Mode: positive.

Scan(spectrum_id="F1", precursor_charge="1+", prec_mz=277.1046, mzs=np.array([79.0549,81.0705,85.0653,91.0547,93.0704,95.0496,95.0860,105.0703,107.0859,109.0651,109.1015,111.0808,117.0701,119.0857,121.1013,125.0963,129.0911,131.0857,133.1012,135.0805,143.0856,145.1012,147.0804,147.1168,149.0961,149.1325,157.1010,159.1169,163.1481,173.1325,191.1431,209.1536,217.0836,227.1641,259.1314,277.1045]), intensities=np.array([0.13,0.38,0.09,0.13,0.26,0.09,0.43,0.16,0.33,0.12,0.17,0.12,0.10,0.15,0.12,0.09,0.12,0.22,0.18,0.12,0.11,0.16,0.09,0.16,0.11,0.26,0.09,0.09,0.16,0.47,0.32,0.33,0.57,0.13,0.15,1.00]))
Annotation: Ion C13H18NaO5+, likely [M+Na]+ of C13H18O5; structure open. (p = 0.98). tR 5.7 min.
Peaks:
  79.0549 C6H7+ (C7H11NaO5 lost)
  81.0705 C6H9+ (C7H9NaO5 lost)
  85.0653 C5H9O+ (C8H9NaO4 lost)
  91.0547 C7H7+ (C6H11NaO5 lost)
  93.0704 C7H9+ (C6H9NaO5 lost)
  95.0496 C6H7O+ (C7H11NaO4 lost)
  95.0860 C7H11+ (C6H7NaO5 lost)
  105.0703 C8H9+ (C5H9NaO5 lost)
  107.0859 C8H11+ (C5H7NaO5 lost)
  109.0651 C7H9O+ (C6H9NaO4 lost)
  109.1015 C8H13+ (C5H5NaO5 lost)
  111.0808 C7H11O+ (C6H7NaO4 lost)
  117.0701 C9H9+ (C4H9NaO5 lost)
  119.0857 C9H11+ (C4H7NaO5 lost)
  125.0963 C8H13O+ (C5H5NaO4 lost)
  129.0911 C7H13O2+ (C6H5NaO3 lost)
  135.0805 C9H11O+ (C4H7NaO4 lost)
  143.0856 C11H11+ (C2H7NaO5 lost)
  147.0804 C10H11O+ (C3H7NaO4 lost)
  147.1168 C11H15+ (C2H3NaO5 lost)
  149.0961 C10H13O+ (C3H5NaO4 lost)
  149.1325 C11H17+ (C2HNaO5 lost)
  157.1010 C12H13+ (CH5NaO5 lost)
  159.1169 C12H15+ (CH3NaO5 lost)
  217.0836 C11H14NaO3+ (C2H4O2 lost)
  277.1045 C13H18NaO5+ (precursor)

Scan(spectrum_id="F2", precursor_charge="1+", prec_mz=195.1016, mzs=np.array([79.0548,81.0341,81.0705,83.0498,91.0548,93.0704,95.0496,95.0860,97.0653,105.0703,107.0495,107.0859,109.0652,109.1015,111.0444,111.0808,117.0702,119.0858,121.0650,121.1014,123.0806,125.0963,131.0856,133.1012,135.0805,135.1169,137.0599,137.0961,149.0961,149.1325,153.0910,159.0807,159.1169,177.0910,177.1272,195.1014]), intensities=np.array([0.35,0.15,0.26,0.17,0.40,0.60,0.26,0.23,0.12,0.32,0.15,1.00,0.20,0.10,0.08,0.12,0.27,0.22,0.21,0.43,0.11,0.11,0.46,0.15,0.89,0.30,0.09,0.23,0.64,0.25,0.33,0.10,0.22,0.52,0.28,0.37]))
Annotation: The ion is C11H15O3+. (p = 1.00). tR 5.7 min.
Peaks:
  79.0548 C6H7+ (C5H8O3 lost)
  81.0341 C5H5O+ (C6H10O2 lost)
  81.0705 C6H9+ (C5H6O3 lost)
  83.0498 C5H7O+ (C6H8O2 lost)
  91.0548 C7H7+ (C4H8O3 lost)
  93.0704 C7H9+ (C4H6O3 lost)
  95.0496 C6H7O+ (C5H8O2 lost)
  95.0860 C7H11+ (C4H4O3 lost)
  97.0653 C6H9O+ (C5H6O2 lost)
  105.0703 C8H9+ (C3H6O3 lost)
  107.0495 C7H7O+ (C4H8O2 lost)
  107.0859 C8H11+ (C3H4O3 lost)
  109.0652 C7H9O+ (C4H6O2 lost)
  109.1015 C8H13+ (C3H2O3 lost)
  111.0444 C6H7O2+ (C5H8O lost)
  111.0808 C7H11O+ (C4H4O2 lost)
  117.0702 C9H9+ (C2H6O3 lost)
  119.0858 C9H11+ (C2H4O3 lost)
  121.0650 C8H9O+ (C3H6O2 lost)
  125.0963 C8H13O+ (C3H2O2 lost)
  135.0805 C9H11O+ (C2H4O2 lost)
  137.0599 C8H9O2+ (C3H6O lost)
  137.0961 C9H13O+ (C2H2O2 lost)
  149.0961 C10H13O+ (CH2O2 lost)
  153.0910 C9H13O2+ (C2H2O lost)
  159.0807 C11H11O+ (2 H2O lost)
  177.0910 C11H13O2+ (H2O lost)
  195.1014 C11H15O3+ (precursor)

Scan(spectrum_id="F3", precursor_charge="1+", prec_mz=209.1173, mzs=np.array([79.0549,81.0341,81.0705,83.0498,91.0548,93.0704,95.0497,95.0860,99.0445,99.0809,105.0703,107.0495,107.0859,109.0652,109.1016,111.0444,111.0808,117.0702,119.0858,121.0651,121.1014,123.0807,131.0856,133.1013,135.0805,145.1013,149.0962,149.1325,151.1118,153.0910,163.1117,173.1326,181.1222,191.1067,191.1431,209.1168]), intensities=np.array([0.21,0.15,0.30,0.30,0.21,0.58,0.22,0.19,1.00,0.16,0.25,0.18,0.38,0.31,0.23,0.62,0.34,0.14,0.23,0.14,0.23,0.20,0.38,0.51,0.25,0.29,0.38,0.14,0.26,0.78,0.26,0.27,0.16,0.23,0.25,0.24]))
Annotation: The ion is C12H17O3+. (p = 1.00). tR 5.8 min.
Peaks:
  79.0549 C6H7+ (C6H10O3 lost)
  81.0341 C5H5O+ (C7H12O2 lost)
  81.0705 C6H9+ (C6H8O3 lost)
  83.0498 C5H7O+ (C7H10O2 lost)
  91.0548 C7H7+ (C5H10O3 lost)
  93.0704 C7H9+ (C5H8O3 lost)
  95.0497 C6H7O+ (C6H10O2 lost)
  95.0860 C7H11+ (C5H6O3 lost)
  99.0445 C5H7O2+ (C7H10O lost)
  99.0809 C6H11O+ (C6H6O2 lost)
  105.0703 C8H9+ (C4H8O3 lost)
  107.0495 C7H7O+ (C5H10O2 lost)
  107.0859 C8H11+ (C4H6O3 lost)
  109.0652 C7H9O+ (C5H8O2 lost)
  109.1016 C8H13+ (C4H4O3 lost)
  111.0444 C6H7O2+ (C6H10O lost)
  111.0808 C7H11O+ (C5H6O2 lost)
  117.0702 C9H9+ (C3H8O3 lost)
  119.0858 C9H11+ (C3H6O3 lost)
  121.0651 C8H9O+ (C4H8O2 lost)
  135.0805 C9H11O+ (C3H6O2 lost)
  149.0962 C10H13O+ (C2H4O2 lost)
  151.1118 C10H15O+ (C2H2O2 lost)
  153.0910 C9H13O2+ (C3H4O lost)
  163.1117 C11H15O+ (CH2O2 lost)
  181.1222 C11H17O2+ (CO lost)
  191.1067 C12H15O2+ (H2O lost)
  209.1168 C12H17O3+ (precursor)

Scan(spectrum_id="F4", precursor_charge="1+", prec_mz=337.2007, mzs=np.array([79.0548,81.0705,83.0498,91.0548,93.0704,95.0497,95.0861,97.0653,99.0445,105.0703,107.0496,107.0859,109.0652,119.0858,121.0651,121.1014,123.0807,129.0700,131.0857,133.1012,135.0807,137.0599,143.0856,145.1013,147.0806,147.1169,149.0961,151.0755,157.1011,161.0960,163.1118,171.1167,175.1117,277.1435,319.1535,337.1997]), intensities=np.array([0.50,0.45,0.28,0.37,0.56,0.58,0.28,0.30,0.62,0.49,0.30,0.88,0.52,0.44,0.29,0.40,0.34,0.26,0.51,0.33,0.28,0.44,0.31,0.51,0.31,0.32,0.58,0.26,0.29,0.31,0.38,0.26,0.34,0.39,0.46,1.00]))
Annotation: Precursor ion composition C19H29O5+; no structure assigned. tR 5.8 min.
Peaks:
  79.0548 C6H7+
  81.0705 C6H9+
  83.0498 C5H7O+
  91.0548 C7H7+
  93.0704 C7H9+
  95.0497 C6H7O+
  95.0861 C7H11+
  97.0653 C6H9O+
  99.0445 C5H7O2+
  105.0703 C8H9+
  107.0496 C7H7O+
  107.0859 C8H11+
  109.0652 C7H9O+
  119.0858 C9H11+
  121.0651 C8H9O+
  129.0700 C10H9+
  135.0807 C9H11O+
  137.0599 C8H9O2+
  143.0856 C11H11+ (C8H18O5 lost)
  147.0806 C10H11O+ (C9H18O4 lost)
  147.1169 C11H15+ (C8H14O5 lost)
  149.0961 C10H13O+ (C9H16O4 lost)
  151.0755 C9H11O2+ (C10H18O3 lost)
  157.1011 C12H13+ (C7H16O5 lost)
  161.0960 C11H13O+ (C8H16O4 lost)
  163.1118 C11H15O+ (C8H14O4 lost)
  171.1167 C13H15+ (C6H14O5 lost)
  175.1117 C12H15O+ (C7H14O4 lost)
  277.1435 C16H21O4+ (C3H8O lost)
  337.1997 C19H29O5+ (precursor)

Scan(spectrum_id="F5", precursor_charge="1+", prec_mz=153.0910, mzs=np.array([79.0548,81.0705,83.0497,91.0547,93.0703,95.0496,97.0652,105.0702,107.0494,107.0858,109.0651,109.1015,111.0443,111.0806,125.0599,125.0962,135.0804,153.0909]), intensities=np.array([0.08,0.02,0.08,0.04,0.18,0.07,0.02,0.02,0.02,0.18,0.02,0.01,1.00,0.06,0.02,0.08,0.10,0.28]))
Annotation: Level 3: related to the [M+H]+ ion of 2-Methyl-5-(prop-1-en-2-yl)cyclohex-3-enone, C=C(C)C1C=CC(C)C(=O)C1, with +O -CH2 (+1.9793 Da). That gives C9H12O2 ([M+H]+). The scaffold is a hypothesis. tR 5.8 min.
Peaks:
  81.0705 C6H9+ (C3H4O2 lost)
  83.0497 C5H7O+ (C4H6O lost)
  91.0547 C7H7+ (C2H6O2 lost)
  93.0703 C7H9+ (C2H4O2 lost)
  95.0496 C6H7O+ (C3H6O lost)
  97.0652 C6H9O+ (C3H4O lost)
  105.0702 C8H9+ (CH4O2 lost)
  107.0494 C7H7O+ (C2H6O lost)
  107.0858 C8H11+ (CH2O2 lost)
  109.0651 C7H9O+ (C2H4O lost)
  109.1015 C8H13+ (CO2 lost)
  111.0443 C6H7O2+ (C3H6 lost)
  111.0806 C7H11O+ (C2H2O lost)
  125.0599 C7H9O2+ (C2H4 lost)
  125.0962 C8H13O+ (CO lost)
  135.0804 C9H11O+ (H2O lost)
  153.0909 C9H13O2+ (precursor)

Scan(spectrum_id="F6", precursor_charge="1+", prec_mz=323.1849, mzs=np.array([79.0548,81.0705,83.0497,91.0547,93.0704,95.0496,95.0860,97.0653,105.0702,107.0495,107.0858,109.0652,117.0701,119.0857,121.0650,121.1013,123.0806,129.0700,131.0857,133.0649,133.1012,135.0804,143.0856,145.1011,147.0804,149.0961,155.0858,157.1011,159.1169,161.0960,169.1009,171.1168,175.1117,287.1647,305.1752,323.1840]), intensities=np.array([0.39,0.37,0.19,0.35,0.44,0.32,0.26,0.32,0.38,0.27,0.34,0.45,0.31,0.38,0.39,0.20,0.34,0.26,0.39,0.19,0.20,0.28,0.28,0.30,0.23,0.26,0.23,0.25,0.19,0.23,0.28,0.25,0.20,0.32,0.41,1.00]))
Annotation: The ion is C18H27O5+. (p = 0.99). tR 5.9 min.
Peaks:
  79.0548 C6H7+
  81.0705 C6H9+
  83.0497 C5H7O+
  91.0547 C7H7+
  93.0704 C7H9+
  95.0496 C6H7O+
  95.0860 C7H11+
  97.0653 C6H9O+
  105.0702 C8H9+
  107.0495 C7H7O+
  107.0858 C8H11+
  109.0652 C7H9O+
  117.0701 C9H9+
  119.0857 C9H11+
  121.0650 C8H9O+
  129.0700 C10H9+ (C8H18O5 lost)
  133.0649 C9H9O+ (C9H18O4 lost)
  135.0804 C9H11O+ (C9H16O4 lost)
  143.0856 C11H11+ (C7H16O5 lost)
  147.0804 C10H11O+ (C8H16O4 lost)
  149.0961 C10H13O+ (C8H14O4 lost)
  155.0858 C12H11+ (C6H16O5 lost)
  157.1011 C12H13+ (C6H14O5 lost)
  159.1169 C12H15+ (C6H12O5 lost)
  161.0960 C11H13O+ (C7H14O4 lost)
  169.1009 C13H13+ (C5H14O5 lost)
  171.1168 C13H15+ (C5H12O5 lost)
  175.1117 C12H15O+ (C6H12O4 lost)
  287.1647 C18H23O3+ (2 H2O lost)
  305.1752 C18H25O4+ (H2O lost)
  323.1840 C18H27O5+ (precursor)

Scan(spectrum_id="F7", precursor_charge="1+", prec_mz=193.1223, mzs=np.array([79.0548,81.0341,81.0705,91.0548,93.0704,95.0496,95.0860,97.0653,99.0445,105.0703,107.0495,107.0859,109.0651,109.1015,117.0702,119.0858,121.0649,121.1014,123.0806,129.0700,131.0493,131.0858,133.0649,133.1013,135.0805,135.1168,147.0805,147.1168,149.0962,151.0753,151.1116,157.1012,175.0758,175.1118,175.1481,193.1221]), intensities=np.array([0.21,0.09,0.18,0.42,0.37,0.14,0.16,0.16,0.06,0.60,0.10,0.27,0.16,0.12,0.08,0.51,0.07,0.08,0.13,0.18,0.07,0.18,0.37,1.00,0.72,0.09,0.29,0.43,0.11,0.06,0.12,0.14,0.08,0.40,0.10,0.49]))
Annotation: The ion is C12H17O2+. (p = 1.00). tR 5.9 min.
Peaks:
  79.0548 C6H7+ (C6H10O2 lost)
  81.0341 C5H5O+ (C7H12O lost)
  81.0705 C6H9+ (C6H8O2 lost)
  91.0548 C7H7+ (C5H10O2 lost)
  93.0704 C7H9+ (C5H8O2 lost)
  95.0496 C6H7O+ (C6H10O lost)
  95.0860 C7H11+ (C5H6O2 lost)
  97.0653 C6H9O+ (C6H8O lost)
  99.0445 C5H7O2+ (C7H10 lost)
  105.0703 C8H9+ (C4H8O2 lost)
  107.0495 C7H7O+ (C5H10O lost)
  107.0859 C8H11+ (C4H6O2 lost)
  109.0651 C7H9O+ (C5H8O lost)
  109.1015 C8H13+ (C4H4O2 lost)
  117.0702 C9H9+ (C3H8O2 lost)
  119.0858 C9H11+ (C3H6O2 lost)
  121.0649 C8H9O+ (C4H8O lost)
  129.0700 C10H9+ (C2H8O2 lost)
  131.0493 C9H7O+ (C3H10O lost)
  133.0649 C9H9O+ (C3H8O lost)
  135.0805 C9H11O+ (C3H6O lost)
  135.1168 C10H15+ (C2H2O2 lost)
  147.0805 C10H11O+ (C2H6O lost)
  147.1168 C11H15+ (CH2O2 lost)
  149.0962 C10H13O+ (C2H4O lost)
  151.0753 C9H11O2+ (C3H6 lost)
  151.1116 C10H15O+ (C2H2O lost)
  157.1012 C12H13+ (2 H2O lost)
  175.1118 C12H15O+ (H2O lost)
  193.1221 C12H17O2+ (precursor)

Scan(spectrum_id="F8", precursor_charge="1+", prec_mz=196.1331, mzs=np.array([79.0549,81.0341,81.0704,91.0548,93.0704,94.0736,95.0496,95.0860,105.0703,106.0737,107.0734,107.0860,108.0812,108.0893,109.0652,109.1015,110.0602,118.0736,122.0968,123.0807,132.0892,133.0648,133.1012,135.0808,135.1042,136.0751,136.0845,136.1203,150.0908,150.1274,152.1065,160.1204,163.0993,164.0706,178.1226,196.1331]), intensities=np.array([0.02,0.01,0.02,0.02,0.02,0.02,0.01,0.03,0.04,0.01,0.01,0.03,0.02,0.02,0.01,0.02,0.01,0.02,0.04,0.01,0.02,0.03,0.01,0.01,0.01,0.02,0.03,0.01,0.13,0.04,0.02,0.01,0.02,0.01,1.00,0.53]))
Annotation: The ion is C11H18NO2+. (p = 1.00). tR 5.9 min.
Peaks:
  105.0703 C8H9+ (C3H9NO2 lost)
  122.0968 C8H12N+ (C3H6O2 lost)
  150.0908 C9H12NO+ (C2H6O lost)
  150.1274 C10H16N+ (CH2O2 lost)
  178.1226 C11H16NO+ (H2O lost)
  196.1331 C11H18NO2+ (precursor)

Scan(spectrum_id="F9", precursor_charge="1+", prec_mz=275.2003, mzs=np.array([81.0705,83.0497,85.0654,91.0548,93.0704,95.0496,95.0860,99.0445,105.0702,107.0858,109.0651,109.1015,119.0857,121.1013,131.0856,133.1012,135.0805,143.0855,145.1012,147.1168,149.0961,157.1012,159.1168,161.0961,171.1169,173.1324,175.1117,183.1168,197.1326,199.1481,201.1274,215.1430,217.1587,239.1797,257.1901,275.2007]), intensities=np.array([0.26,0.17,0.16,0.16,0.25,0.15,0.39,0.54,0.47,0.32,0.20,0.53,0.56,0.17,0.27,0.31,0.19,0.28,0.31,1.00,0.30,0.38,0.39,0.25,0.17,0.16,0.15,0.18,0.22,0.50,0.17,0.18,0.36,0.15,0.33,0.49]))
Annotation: The ion is C18H27O2+. (p = 1.00). tR 5.9 min.
Peaks:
  81.0705 C6H9+ (C12H18O2 lost)
  83.0497 C5H7O+ (C13H20O lost)
  85.0654 C5H9O+ (C13H18O lost)
  91.0548 C7H7+ (C11H20O2 lost)
  93.0704 C7H9+ (C11H18O2 lost)
  95.0496 C6H7O+ (C12H20O lost)
  95.0860 C7H11+ (C11H16O2 lost)
  99.0445 C5H7O2+ (C13H20 lost)
  105.0702 C8H9+ (C10H18O2 lost)
  107.0858 C8H11+ (C10H16O2 lost)
  109.0651 C7H9O+ (C11H18O lost)
  109.1015 C8H13+ (C10H14O2 lost)
  119.0857 C9H11+ (C9H16O2 lost)
  135.0805 C9H11O+ (C9H16O lost)
  143.0855 C11H11+ (C7H16O2 lost)
  147.1168 C11H15+ (C7H12O2 lost)
  149.0961 C10H13O+ (C8H14O lost)
  157.1012 C12H13+ (C6H14O2 lost)
  159.1168 C12H15+ (C6H12O2 lost)
  161.0961 C11H13O+ (C7H14O lost)
  171.1169 C13H15+ (C5H12O2 lost)
  173.1324 C13H17+ (C5H10O2 lost)
  175.1117 C12H15O+ (C6H12O lost)
  197.1326 C15H17+ (C3H10O2 lost)
  199.1481 C15H19+ (C3H8O2 lost)
  201.1274 C14H17O+ (C4H10O lost)
  215.1430 C15H19O+ (C3H8O lost)
  217.1587 C15H21O+ (C3H6O lost)
  239.1797 C18H23+ (2 H2O lost)
  257.1901 C18H25O+ (H2O lost)
  275.2007 C18H27O2+ (precursor)

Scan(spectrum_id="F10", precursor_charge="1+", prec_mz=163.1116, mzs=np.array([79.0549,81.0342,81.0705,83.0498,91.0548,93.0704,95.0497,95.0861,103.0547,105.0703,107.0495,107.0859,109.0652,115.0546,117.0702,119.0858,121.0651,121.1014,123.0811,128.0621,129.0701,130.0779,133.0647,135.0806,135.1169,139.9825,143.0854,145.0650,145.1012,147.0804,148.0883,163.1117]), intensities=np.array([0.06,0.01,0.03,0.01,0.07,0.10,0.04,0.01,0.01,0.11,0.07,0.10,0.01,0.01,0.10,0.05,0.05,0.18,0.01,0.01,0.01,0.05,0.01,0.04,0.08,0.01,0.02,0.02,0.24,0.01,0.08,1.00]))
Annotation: The ion is C11H15O+. (p = 1.00). tR 5.9 min.
Peaks:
  79.0549 C6H7+ (C5H8O lost)
  81.0705 C6H9+ (C5H6O lost)
  91.0548 C7H7+ (C4H8O lost)
  93.0704 C7H9+ (C4H6O lost)
  95.0497 C6H7O+ (C5H8 lost)
  95.0861 C7H11+ (C4H4O lost)
  103.0547 C8H7+ (C3H8O lost)
  105.0703 C8H9+ (C3H6O lost)
  107.0495 C7H7O+ (C4H8 lost)
  107.0859 C8H11+ (C3H4O lost)
  109.0652 C7H9O+ (C4H6 lost)
  115.0546 C9H7+ (C2H8O lost)
  117.0702 C9H9+ (C2H6O lost)
  119.0858 C9H11+ (C2H4O lost)
  121.0651 C8H9O+ (C3H6 lost)
  130.0779 C10H10+•
  135.0806 C9H11O+ (C2H4 lost)
  135.1169 C10H15+ (CO lost)
  148.0883 C10H12O+•
  163.1117 C11H15O+ (precursor)

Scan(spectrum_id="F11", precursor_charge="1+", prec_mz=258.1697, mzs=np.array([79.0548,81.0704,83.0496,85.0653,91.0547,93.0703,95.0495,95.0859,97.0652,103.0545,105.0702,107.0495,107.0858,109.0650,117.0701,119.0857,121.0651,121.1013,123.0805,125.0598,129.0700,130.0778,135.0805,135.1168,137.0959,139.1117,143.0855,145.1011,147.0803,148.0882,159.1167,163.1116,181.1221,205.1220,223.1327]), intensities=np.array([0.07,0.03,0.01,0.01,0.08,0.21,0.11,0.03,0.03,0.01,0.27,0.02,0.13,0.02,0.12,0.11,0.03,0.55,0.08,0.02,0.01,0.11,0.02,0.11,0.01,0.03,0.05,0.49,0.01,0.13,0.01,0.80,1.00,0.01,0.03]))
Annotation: Ion C13H24NO4+, likely [M+NH4]+ of C13H20O4; structure open. (p = 0.99). tR 5.9 min.
Peaks:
  79.0548 C6H7+ (C7H17NO4 lost)
  91.0547 C7H7+ (C6H17NO4 lost)
  93.0703 C7H9+ (C6H15NO4 lost)
  95.0495 C6H7O+ (C7H17NO3 lost)
  105.0702 C8H9+ (C5H15NO4 lost)
  107.0858 C8H11+ (C5H13NO4 lost)
  117.0701 C9H9+ (C4H15NO4 lost)
  119.0857 C9H11+ (C4H13NO4 lost)
  130.0778 C10H10+•
  135.1168 C10H15+ (C3H9NO4 lost)
  143.0855 C11H11+ (C2H13NO4 lost)
  148.0882 C10H12O+•
  163.1116 C11H15O+ (C2H9NO3 lost)
  181.1221 C11H17O2+ (C2H7NO2 lost)

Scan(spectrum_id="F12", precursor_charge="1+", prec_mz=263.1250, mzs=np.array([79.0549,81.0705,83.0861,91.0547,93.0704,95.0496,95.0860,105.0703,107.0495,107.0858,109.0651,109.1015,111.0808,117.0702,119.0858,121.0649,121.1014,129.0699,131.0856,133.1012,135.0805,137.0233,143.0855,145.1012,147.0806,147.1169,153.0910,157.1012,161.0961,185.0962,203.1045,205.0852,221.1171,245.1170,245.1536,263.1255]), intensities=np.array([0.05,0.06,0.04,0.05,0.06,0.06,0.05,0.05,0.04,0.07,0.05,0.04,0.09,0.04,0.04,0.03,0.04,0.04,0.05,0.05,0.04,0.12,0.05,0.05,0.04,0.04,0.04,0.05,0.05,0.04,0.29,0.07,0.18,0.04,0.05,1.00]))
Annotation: The ion is C13H20NaO4+. This ion alone may not settle the call. (p = 0.98). tR 6.0 min.
Peaks:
  79.0549 C6H7+ (C7H13NaO4 lost)
  81.0705 C6H9+ (C7H11NaO4 lost)
  83.0861 C6H11+ (C7H9NaO4 lost)
  91.0547 C7H7+ (C6H13NaO4 lost)
  93.0704 C7H9+ (C6H11NaO4 lost)
  95.0496 C6H7O+ (C7H13NaO3 lost)
  95.0860 C7H11+ (C6H9NaO4 lost)
  105.0703 C8H9+ (C5H11NaO4 lost)
  107.0495 C7H7O+ (C6H13NaO3 lost)
  107.0858 C8H11+ (C5H9NaO4 lost)
  109.0651 C7H9O+ (C6H11NaO3 lost)
  109.1015 C8H13+ (C5H7NaO4 lost)
  111.0808 C7H11O+ (C6H9NaO3 lost)
  117.0702 C9H9+ (C4H11NaO4 lost)
  119.0858 C9H11+ (C4H9NaO4 lost)
  121.0649 C8H9O+ (C5H11NaO3 lost)
  129.0699 C10H9+ (C3H11NaO4 lost)
  135.0805 C9H11O+ (C4H9NaO3 lost)
  137.0233 C7H5O3+ (C6H15NaO lost)
  143.0855 C11H11+ (C2H9NaO4 lost)
  147.0806 C10H11O+ (C3H9NaO3 lost)
  147.1169 C11H15+ (C2H5NaO4 lost)
  153.0910 C9H13O2+ (C4H7NaO2 lost)
  157.1012 C12H13+ (CH7NaO4 lost)
  161.0961 C11H13O+ (C2H7NaO3 lost)
  185.0962 C13H13O+ (H7NaO3 lost)
  203.1045 C11H16NaO2+ (C2H4O2 lost)
  221.1171 C13H17O3+ (H3NaO lost)
  263.1255 C13H20NaO4+ (precursor)

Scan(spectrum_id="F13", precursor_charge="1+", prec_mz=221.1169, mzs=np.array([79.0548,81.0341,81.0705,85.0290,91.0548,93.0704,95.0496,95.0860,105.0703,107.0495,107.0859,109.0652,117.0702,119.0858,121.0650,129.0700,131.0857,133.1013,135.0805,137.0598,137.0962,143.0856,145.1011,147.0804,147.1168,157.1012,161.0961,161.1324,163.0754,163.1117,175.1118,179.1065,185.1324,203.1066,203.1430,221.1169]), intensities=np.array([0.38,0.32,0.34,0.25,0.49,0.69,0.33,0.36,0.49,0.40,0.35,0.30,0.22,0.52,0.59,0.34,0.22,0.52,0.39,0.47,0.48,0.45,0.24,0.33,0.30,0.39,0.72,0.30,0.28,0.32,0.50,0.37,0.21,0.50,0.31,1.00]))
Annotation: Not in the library, but it fragments like Eremofortin B (C=C(C)C1CC2(C)C(=CC1=O)C1OC1C(O)C2C) offset by -28.0313 = -C2H4. Formula C13H16O3, [M+H]+. The formula is firmer than the structure. Co-elutes with F12, which gives this ion as a fragment: possibly formed in the source. tR 6.0 min.
Peaks:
  79.0548 C6H7+ (C7H10O3 lost)
  81.0341 C5H5O+ (C8H12O2 lost)
  81.0705 C6H9+ (C7H8O3 lost)
  91.0548 C7H7+ (C6H10O3 lost)
  93.0704 C7H9+ (C6H8O3 lost)
  95.0496 C6H7O+ (C7H10O2 lost)
  95.0860 C7H11+ (C6H6O3 lost)
  105.0703 C8H9+ (C5H8O3 lost)
  107.0495 C7H7O+ (C6H10O2 lost)
  107.0859 C8H11+ (C5H6O3 lost)
  109.0652 C7H9O+ (C6H8O2 lost)
  117.0702 C9H9+ (C4H8O3 lost)
  119.0858 C9H11+ (C4H6O3 lost)
  121.0650 C8H9O+ (C5H8O2 lost)
  129.0700 C10H9+ (C3H8O3 lost)
  135.0805 C9H11O+ (C4H6O2 lost)
  137.0598 C8H9O2+ (C5H8O lost)
  137.0962 C9H13O+ (C4H4O2 lost)
  143.0856 C11H11+ (C2H6O3 lost)
  147.0804 C10H11O+ (C3H6O2 lost)
  147.1168 C11H15+ (C2H2O3 lost)
  157.1012 C12H13+ (CH2O2 + H2O lost)
  161.0961 C11H13O+ (C2H4O2 lost)
  163.0754 C10H11O2+ (C3H6O lost)
  163.1117 C11H15O+ (C2H2O2 lost)
  175.1118 C12H15O+ (CH2O2 lost)
  179.1065 C11H15O2+ (C2H2O lost)
  221.1169 C13H17O3+ (precursor)

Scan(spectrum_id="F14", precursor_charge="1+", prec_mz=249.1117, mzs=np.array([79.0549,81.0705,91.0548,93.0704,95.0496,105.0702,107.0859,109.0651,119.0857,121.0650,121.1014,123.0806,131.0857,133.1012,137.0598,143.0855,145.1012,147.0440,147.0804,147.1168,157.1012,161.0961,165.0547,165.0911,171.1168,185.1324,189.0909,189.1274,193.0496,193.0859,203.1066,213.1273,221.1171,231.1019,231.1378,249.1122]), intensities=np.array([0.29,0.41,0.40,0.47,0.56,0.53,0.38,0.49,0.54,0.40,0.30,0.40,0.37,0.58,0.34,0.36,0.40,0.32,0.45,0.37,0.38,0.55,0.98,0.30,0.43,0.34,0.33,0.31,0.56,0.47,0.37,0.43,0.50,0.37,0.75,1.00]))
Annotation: The ion is C14H17O4+. (p = 0.99). tR 6.0 min.
Peaks:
  79.0549 C6H7+ (C8H10O4 lost)
  81.0705 C6H9+ (C8H8O4 lost)
  91.0548 C7H7+ (C7H10O4 lost)
  93.0704 C7H9+ (C7H8O4 lost)
  95.0496 C6H7O+ (C8H10O3 lost)
  105.0702 C8H9+ (C6H8O4 lost)
  107.0859 C8H11+ (C6H6O4 lost)
  109.0651 C7H9O+ (C7H8O3 lost)
  119.0857 C9H11+ (C5H6O4 lost)
  121.0650 C8H9O+ (C6H8O3 lost)
  137.0598 C8H9O2+ (C6H8O2 lost)
  143.0855 C11H11+ (C3H6O4 lost)
  147.0440 C9H7O2+ (C5H10O2 lost)
  147.0804 C10H11O+ (C4H6O3 lost)
  147.1168 C11H15+ (C3H2O4 lost)
  157.1012 C12H13+ (C2H4O4 lost)
  161.0961 C11H13O+ (C3H4O3 lost)
  165.0547 C9H9O3+ (C5H8O lost)
  165.0911 C10H13O2+ (C4H4O2 lost)
  171.1168 C13H15+ (CH2O4 lost)
  189.0909 C12H13O2+ (C2H4O2 lost)
  193.0496 C10H9O4+ (C4H8 lost)
  193.0859 C11H13O3+ (C3H4O lost)
  203.1066 C13H15O2+ (CH2O2 lost)
  221.1171 C13H17O3+ (CO lost)
  231.1019 C14H15O3+ (H2O lost)
  249.1122 C14H17O4+ (precursor)

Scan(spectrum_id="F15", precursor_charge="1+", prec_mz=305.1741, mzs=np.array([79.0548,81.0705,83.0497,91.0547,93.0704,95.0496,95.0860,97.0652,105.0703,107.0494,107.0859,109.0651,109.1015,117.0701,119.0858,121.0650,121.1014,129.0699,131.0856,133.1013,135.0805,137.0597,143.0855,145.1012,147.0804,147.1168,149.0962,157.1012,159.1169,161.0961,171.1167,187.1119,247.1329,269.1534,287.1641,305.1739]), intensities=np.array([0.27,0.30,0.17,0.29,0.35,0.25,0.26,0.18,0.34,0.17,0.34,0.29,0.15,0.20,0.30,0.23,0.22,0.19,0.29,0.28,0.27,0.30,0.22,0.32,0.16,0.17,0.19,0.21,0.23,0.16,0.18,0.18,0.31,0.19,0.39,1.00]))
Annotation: Level 3: related to the [M+H-H2O]+ ion of 12,15-dihydroxy-7-methyl-8-oxabicyclo[11.3.0]hexadeca-2,10-dien-9-one, CC1CCCC=CC2CC(O)CC2C(O)C=CC(=O)O1, with +C2H2O (+42.0106 Da). Ion formula C18H25O4+. The formula is firmer than the structure. tR 6.1 min.
Peaks:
  79.0548 C6H7+
  81.0705 C6H9+
  83.0497 C5H7O+
  91.0547 C7H7+
  93.0704 C7H9+
  95.0496 C6H7O+
  95.0860 C7H11+
  97.0652 C6H9O+
  105.0703 C8H9+
  107.0494 C7H7O+ (C11H18O3 lost)
  107.0859 C8H11+ (C10H14O4 lost)
  109.0651 C7H9O+ (C11H16O3 lost)
  109.1015 C8H13+ (C10H12O4 lost)
  117.0701 C9H9+ (C9H16O4 lost)
  119.0858 C9H11+ (C9H14O4 lost)
  121.0650 C8H9O+ (C10H16O3 lost)
  129.0699 C10H9+ (C8H16O4 lost)
  135.0805 C9H11O+ (C9H14O3 lost)
  137.0597 C8H9O2+ (C10H16O2 lost)
  143.0855 C11H11+ (C7H14O4 lost)
  147.0804 C10H11O+ (C8H14O3 lost)
  147.1168 C11H15+ (C7H10O4 lost)
  149.0962 C10H13O+ (C8H12O3 lost)
  157.1012 C12H13+ (C6H12O4 lost)
  159.1169 C12H15+ (C6H10O4 lost)
  161.0961 C11H13O+ (C7H12O3 lost)
  171.1167 C13H15+ (C5H10O4 lost)
  187.1119 C13H15O+ (C5H10O3 lost)
  269.1534 C18H21O2+ (2 H2O lost)
  287.1641 C18H23O3+ (H2O lost)
  305.1739 C18H25O4+ (precursor)

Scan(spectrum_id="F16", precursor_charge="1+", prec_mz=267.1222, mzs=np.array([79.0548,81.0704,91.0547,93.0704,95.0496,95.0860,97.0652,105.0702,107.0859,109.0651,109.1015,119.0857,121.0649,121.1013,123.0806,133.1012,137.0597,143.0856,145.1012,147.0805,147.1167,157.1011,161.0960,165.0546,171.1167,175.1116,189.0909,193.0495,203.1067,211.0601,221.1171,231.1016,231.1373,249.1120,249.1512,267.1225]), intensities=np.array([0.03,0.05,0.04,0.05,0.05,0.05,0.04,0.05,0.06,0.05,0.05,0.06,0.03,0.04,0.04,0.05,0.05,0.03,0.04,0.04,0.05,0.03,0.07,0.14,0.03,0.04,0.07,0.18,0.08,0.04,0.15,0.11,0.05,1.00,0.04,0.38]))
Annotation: Ion C14H19O5+, likely [M+H]+ of C14H18O5; structure open. (p = 0.89). tR 6.1 min.
Peaks:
  81.0704 C6H9+ (C8H10O5 lost)
  93.0704 C7H9+ (C7H10O5 lost)
  95.0496 C6H7O+ (C8H12O4 lost)
  95.0860 C7H11+ (C7H8O5 lost)
  97.0652 C6H9O+ (C8H10O4 lost)
  105.0702 C8H9+ (C6H10O5 lost)
  107.0859 C8H11+ (C6H8O5 lost)
  109.0651 C7H9O+ (C7H10O4 lost)
  109.1015 C8H13+ (C6H6O5 lost)
  119.0857 C9H11+ (C5H8O5 lost)
  137.0597 C8H9O2+ (C6H10O3 lost)
  147.1167 C11H15+ (C3H4O5 lost)
  161.0960 C11H13O+ (C3H6O4 lost)
  165.0546 C9H9O3+ (C5H10O2 lost)
  175.1116 C12H15O+ (C2H4O4 lost)
  189.0909 C12H13O2+ (C2H6O3 lost)
  193.0495 C10H9O4+ (C4H10O lost)
  203.1067 C13H15O2+ (CH2O2 + H2O lost)
  221.1171 C13H17O3+ (CH2O2 lost)
  231.1016 C14H15O3+ (2 H2O lost)
  249.1120 C14H17O4+ (H2O lost)
  267.1225 C14H19O5+ (precursor)

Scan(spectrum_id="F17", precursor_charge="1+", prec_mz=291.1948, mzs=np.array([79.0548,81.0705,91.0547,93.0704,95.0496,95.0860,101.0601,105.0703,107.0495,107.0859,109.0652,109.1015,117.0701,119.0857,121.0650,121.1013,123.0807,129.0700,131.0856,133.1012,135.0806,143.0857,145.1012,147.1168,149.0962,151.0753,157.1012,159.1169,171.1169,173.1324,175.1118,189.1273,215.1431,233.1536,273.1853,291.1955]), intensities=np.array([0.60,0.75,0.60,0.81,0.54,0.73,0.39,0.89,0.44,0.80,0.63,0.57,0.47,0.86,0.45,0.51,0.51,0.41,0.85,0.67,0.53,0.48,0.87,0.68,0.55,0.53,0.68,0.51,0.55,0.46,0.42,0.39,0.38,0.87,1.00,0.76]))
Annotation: The ion is C18H27O3+. (p = 1.00). tR 6.1 min.
Peaks:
  79.0548 C6H7+
  81.0705 C6H9+
  91.0547 C7H7+
  93.0704 C7H9+ (C11H18O3 lost)
  95.0496 C6H7O+ (C12H20O2 lost)
  95.0860 C7H11+ (C11H16O3 lost)
  101.0601 C5H9O2+ (C13H18O lost)
  105.0703 C8H9+ (C10H18O3 lost)
  107.0495 C7H7O+ (C11H20O2 lost)
  107.0859 C8H11+ (C10H16O3 lost)
  109.0652 C7H9O+ (C11H18O2 lost)
  109.1015 C8H13+ (C10H14O3 lost)
  117.0701 C9H9+ (C9H18O3 lost)
  119.0857 C9H11+ (C9H16O3 lost)
  121.0650 C8H9O+ (C10H18O2 lost)
  129.0700 C10H9+ (C8H18O3 lost)
  135.0806 C9H11O+ (C9H16O2 lost)
  143.0857 C11H11+ (C7H16O3 lost)
  147.1168 C11H15+ (C7H12O3 lost)
  149.0962 C10H13O+ (C8H14O2 lost)
  151.0753 C9H11O2+ (C9H16O lost)
  157.1012 C12H13+ (C6H14O3 lost)
  159.1169 C12H15+ (C6H12O3 lost)
  171.1169 C13H15+ (C5H12O3 lost)
  173.1324 C13H17+ (C5H10O3 lost)
  175.1118 C12H15O+ (C6H12O2 lost)
  189.1273 C13H17O+ (C5H10O2 lost)
  215.1431 C15H19O+ (C3H8O2 lost)
  233.1536 C15H21O2+ (C3H6O lost)
  273.1853 C18H25O2+ (H2O lost)
  291.1955 C18H27O3+ (precursor)

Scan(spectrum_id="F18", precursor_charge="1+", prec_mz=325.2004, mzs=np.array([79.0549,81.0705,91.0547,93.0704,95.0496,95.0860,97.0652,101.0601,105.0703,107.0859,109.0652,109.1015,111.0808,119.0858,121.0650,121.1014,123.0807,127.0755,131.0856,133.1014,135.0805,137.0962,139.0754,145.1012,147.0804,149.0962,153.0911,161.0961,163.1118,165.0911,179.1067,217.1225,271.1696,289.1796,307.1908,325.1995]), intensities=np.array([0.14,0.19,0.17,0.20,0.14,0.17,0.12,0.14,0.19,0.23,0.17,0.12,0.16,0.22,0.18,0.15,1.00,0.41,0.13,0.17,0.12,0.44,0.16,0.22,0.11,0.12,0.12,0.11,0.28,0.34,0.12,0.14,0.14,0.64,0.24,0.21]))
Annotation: The ion is C18H29O5+. (p = 1.00). tR 6.2 min.
Peaks:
  79.0549 C6H7+
  81.0705 C6H9+
  91.0547 C7H7+
  93.0704 C7H9+
  95.0496 C6H7O+
  95.0860 C7H11+
  97.0652 C6H9O+
  101.0601 C5H9O2+
  105.0703 C8H9+
  107.0859 C8H11+
  109.0652 C7H9O+
  109.1015 C8H13+
  111.0808 C7H11O+
  119.0858 C9H11+
  121.0650 C8H9O+
  127.0755 C7H11O2+ (C11H18O3 lost)
  135.0805 C9H11O+ (C9H18O4 lost)
  137.0962 C9H13O+ (C9H16O4 lost)
  139.0754 C8H11O2+ (C10H18O3 lost)
  147.0804 C10H11O+ (C8H18O4 lost)
  149.0962 C10H13O+ (C8H16O4 lost)
  153.0911 C9H13O2+ (C9H16O3 lost)
  161.0961 C11H13O+ (C7H16O4 lost)
  163.1118 C11H15O+ (C7H14O4 lost)
  165.0911 C10H13O2+ (C8H16O3 lost)
  179.1067 C11H15O2+ (C7H14O3 lost)
  271.1696 C18H23O2+ (3 H2O lost)
  289.1796 C18H25O3+ (2 H2O lost)
  307.1908 C18H27O4+ (H2O lost)
  325.1995 C18H29O5+ (precursor)

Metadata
Source given for the study: environmental samples
Mass spectrometer: Q Exactive
Method: positive mode
Setting: sea foam
Extract: PPL solid-phase extraction
Material: seawater dissolved organic matter
Dataset: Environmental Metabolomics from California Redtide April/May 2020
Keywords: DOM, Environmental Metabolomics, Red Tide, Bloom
